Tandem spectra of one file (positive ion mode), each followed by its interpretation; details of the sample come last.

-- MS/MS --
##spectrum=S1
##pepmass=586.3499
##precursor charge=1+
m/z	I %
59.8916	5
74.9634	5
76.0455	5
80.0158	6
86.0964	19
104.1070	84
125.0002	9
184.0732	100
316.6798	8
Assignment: Fragment formulas: 184.0732 C5H15NO4P+, 125.0002 C2H6O4P+, 104.1070 C5H14NO+, 86.0964 C5H12N+. Lipid PC 22:4 (C30H52NO8P, [M+H]+); chains and positions are not fixed. (p = 0.94). Retention 318 s.

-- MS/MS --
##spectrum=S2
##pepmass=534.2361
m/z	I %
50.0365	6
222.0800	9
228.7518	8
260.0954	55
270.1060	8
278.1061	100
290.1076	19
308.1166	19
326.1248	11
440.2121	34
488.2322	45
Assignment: No confident match or formula. Retention 313 s.

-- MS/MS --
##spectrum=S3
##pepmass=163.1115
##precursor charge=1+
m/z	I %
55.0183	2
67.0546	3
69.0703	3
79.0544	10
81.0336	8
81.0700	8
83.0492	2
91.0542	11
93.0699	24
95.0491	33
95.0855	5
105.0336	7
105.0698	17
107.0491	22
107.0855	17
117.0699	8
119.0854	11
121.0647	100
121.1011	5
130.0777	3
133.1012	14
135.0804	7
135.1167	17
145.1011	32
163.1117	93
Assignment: Fragment formulas: 145.1011 C11H13+, 121.0647 C8H9O+, 95.0491 C6H7O+, 93.0699 C7H9+. Ion formula C11H15O+; adduct and structure open. (p = 1.00). Retention 312 s.

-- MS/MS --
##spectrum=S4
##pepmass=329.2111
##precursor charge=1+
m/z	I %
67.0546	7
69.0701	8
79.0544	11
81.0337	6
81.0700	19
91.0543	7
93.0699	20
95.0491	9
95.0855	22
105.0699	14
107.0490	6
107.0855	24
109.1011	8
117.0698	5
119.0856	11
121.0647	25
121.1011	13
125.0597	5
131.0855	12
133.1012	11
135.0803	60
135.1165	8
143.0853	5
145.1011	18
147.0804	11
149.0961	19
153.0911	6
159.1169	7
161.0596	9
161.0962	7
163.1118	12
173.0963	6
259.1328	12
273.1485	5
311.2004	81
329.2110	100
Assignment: Fragment formulas: 311.2004 C21H27O2+, 135.0803 C9H11O+. Ion formula C21H29O3+; adduct and structure open. (p = 1.00). Retention 317 s.

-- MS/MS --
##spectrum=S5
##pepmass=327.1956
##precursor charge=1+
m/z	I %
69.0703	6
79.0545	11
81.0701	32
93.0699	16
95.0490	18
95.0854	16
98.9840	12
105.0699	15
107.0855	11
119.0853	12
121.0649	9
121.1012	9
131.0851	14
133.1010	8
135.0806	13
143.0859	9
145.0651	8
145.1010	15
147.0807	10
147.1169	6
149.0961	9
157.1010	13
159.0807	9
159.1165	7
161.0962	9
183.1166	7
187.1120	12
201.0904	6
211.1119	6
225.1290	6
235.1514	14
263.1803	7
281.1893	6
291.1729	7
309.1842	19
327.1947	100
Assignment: Peaks explained: 309.1842 C21H25O2+, 145.1010 C11H13+, 95.0854 C7H11+, 95.0490 C6H7O+, 93.0699 C7H9+, 81.0701 C6H9+. Ion formula C21H27O3+; adduct and structure open. (p = 1.00). Retention 318 s.

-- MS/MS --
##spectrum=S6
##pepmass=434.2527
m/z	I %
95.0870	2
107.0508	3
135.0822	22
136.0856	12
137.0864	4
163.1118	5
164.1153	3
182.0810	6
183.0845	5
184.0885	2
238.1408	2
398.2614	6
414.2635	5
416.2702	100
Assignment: Unassigned. Retention 309 s.

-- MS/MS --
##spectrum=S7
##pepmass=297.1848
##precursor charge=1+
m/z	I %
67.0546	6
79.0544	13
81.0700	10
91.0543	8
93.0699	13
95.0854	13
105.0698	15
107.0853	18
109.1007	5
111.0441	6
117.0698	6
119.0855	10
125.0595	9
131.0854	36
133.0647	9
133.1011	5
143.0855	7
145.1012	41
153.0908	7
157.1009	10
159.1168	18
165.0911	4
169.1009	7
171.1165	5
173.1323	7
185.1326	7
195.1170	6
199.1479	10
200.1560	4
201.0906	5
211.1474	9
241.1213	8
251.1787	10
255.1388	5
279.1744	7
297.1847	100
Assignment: Assigned ions: 159.1168 C12H15+, 145.1012 C11H13+, 131.0854 C10H11+, 107.0853 C8H11+, 105.0698 C8H9+, 95.0854 C7H11+. Ion formula C20H25O2+; adduct and structure open. (p = 1.00). Retention 305 s.

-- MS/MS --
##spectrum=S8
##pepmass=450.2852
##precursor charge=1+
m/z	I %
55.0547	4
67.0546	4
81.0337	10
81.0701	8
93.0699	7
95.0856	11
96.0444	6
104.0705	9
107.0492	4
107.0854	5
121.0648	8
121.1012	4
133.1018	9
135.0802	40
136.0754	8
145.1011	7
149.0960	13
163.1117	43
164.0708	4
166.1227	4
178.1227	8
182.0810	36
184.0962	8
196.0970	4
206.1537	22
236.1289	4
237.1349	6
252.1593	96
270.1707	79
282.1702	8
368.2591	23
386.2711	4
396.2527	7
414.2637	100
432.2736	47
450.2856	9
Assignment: Ion formula C25H40NO6+; adduct and structure open. (p = 1.00). Retention 317 s.

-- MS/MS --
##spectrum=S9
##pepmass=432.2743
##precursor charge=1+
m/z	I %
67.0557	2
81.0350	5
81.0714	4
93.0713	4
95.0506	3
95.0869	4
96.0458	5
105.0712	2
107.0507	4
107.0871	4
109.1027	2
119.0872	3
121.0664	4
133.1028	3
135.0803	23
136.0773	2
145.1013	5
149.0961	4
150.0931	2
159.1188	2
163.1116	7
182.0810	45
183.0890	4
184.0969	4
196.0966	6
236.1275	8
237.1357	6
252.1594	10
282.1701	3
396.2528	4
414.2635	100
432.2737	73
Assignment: Main product ions: 414.2635 C25H36NO4+, 252.1594 C14H22NO3+, 182.0810 C9H12NO3+, 135.0803 C9H11O+. C25H38NO5+; most likely C25H37NO5 as [M+H]+. No structure assigned. (p = 0.96). Retention 306 s.

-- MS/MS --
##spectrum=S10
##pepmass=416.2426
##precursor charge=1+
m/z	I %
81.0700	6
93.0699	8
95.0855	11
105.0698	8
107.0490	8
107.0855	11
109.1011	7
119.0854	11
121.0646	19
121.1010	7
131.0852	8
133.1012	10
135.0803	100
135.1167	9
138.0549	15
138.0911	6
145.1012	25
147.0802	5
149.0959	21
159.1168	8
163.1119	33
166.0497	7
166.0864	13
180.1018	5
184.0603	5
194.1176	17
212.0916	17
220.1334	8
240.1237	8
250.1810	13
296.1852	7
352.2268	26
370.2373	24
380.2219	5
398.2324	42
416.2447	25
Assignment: C24H34NO5+; most likely C24H33NO5 as [M+H]+. No structure assigned. (p = 0.84). Retention 314 s.

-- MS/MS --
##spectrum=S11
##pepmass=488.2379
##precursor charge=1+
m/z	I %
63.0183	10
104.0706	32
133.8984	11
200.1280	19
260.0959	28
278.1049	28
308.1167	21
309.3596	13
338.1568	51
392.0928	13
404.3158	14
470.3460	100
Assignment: No confident match or formula. Retention 312 s.

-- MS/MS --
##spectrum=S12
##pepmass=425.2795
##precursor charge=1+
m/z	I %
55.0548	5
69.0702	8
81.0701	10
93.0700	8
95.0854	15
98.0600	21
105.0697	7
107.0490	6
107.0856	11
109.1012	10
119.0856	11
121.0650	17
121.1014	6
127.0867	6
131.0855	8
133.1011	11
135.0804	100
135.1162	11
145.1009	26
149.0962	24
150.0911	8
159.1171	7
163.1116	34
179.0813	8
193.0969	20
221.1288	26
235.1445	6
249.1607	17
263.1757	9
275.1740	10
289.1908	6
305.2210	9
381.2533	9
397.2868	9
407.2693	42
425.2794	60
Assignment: Fragments: 407.2693 C26H35N2O2+, 221.1288 C12H17N2O2+, 163.1116 C11H15O+, 149.0962 C10H13O+, 145.1009 C11H13+, 135.0804 C9H11O+. Ion formula C26H37N2O3+; adduct and structure open. (p = 0.98). Retention 319 s.

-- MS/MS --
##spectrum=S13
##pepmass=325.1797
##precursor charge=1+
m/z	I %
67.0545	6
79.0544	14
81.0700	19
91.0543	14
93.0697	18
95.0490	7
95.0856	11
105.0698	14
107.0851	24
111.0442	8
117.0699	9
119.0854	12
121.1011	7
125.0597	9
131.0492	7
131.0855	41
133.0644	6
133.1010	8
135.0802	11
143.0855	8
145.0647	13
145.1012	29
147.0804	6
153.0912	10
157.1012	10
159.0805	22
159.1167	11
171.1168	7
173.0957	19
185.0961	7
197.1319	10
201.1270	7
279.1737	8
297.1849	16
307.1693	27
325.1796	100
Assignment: Fragment formulas: 307.1693 C21H23O2+, 145.1012 C11H13+, 131.0855 C10H11+, 107.0851 C8H11+. Ion formula C21H25O3+; adduct and structure open. (p = 0.99). Retention 304 s.

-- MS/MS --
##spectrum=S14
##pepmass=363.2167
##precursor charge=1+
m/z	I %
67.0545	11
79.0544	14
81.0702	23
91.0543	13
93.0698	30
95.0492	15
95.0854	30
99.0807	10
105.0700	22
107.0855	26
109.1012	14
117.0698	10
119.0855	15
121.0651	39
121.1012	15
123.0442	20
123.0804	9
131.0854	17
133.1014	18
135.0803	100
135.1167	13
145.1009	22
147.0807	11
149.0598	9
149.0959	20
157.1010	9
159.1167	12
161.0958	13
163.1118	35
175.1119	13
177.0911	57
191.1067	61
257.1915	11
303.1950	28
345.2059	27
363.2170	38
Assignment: Main product ions: 191.1067 C12H15O2+, 177.0911 C11H13O2+, 163.1118 C11H15O+, 135.0803 C9H11O+, 121.0651 C8H9O+, 95.0854 C7H11+. C21H31O5+; most likely C21H30O5 as [M+H]+. No structure assigned. (p = 0.81). Retention 311 s.

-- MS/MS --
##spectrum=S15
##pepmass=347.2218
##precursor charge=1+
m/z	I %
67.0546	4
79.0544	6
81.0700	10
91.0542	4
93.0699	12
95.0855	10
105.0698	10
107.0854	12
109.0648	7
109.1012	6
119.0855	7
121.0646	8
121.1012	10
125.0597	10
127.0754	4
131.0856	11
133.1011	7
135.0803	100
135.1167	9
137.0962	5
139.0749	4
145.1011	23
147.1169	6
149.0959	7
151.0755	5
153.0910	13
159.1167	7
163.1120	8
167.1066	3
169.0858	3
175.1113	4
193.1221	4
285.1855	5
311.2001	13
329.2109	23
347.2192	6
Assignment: Assigned ions: 329.2109 C21H29O3+, 311.2001 C21H27O2+, 145.1011 C11H13+, 135.0803 C9H11O+. Ion formula C21H31O4+; adduct and structure open. (p = 1.00). Retention 321 s.

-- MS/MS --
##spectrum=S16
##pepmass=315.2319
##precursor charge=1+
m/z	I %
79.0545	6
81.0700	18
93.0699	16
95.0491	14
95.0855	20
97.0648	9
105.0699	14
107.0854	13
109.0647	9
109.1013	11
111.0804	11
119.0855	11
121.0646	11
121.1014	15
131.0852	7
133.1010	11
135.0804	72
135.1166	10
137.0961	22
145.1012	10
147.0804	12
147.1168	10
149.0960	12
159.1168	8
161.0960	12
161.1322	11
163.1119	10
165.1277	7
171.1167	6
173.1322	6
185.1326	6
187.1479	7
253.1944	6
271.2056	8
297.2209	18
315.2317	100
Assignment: Peaks explained: 297.2209 C21H29O+, 137.0961 C9H13O+, 135.0804 C9H11O+, 95.0855 C7H11+, 93.0699 C7H9+, 81.0700 C6H9+. Ion formula C21H31O2+; adduct and structure open. (p = 1.00). Retention 322 s.

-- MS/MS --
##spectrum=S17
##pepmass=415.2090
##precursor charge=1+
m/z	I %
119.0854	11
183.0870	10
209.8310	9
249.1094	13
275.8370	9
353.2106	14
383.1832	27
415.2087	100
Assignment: Fragment formulas: 383.1832 C21H28NaO5+, 249.1094 C12H18NaO4+, 183.0870 C6H15O6+, 119.0854 C9H11+. Ion formula C22H32NaO6+; adduct and structure open. (p = 0.91). Retention 307 s.

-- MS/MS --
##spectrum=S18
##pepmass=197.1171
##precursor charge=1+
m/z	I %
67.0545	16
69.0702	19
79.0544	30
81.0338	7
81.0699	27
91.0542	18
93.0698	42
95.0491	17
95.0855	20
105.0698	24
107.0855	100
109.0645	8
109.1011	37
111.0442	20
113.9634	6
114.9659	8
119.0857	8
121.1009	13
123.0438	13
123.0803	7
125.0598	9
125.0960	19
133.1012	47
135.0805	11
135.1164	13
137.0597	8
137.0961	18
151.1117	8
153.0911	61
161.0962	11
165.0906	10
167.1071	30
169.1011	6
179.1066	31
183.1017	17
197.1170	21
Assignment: Ion formula C11H17O3+; adduct and structure open. (p = 1.00). Retention 322 s.

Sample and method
Source given for the study: environmental samples
MS platform: Q Exactive
Method: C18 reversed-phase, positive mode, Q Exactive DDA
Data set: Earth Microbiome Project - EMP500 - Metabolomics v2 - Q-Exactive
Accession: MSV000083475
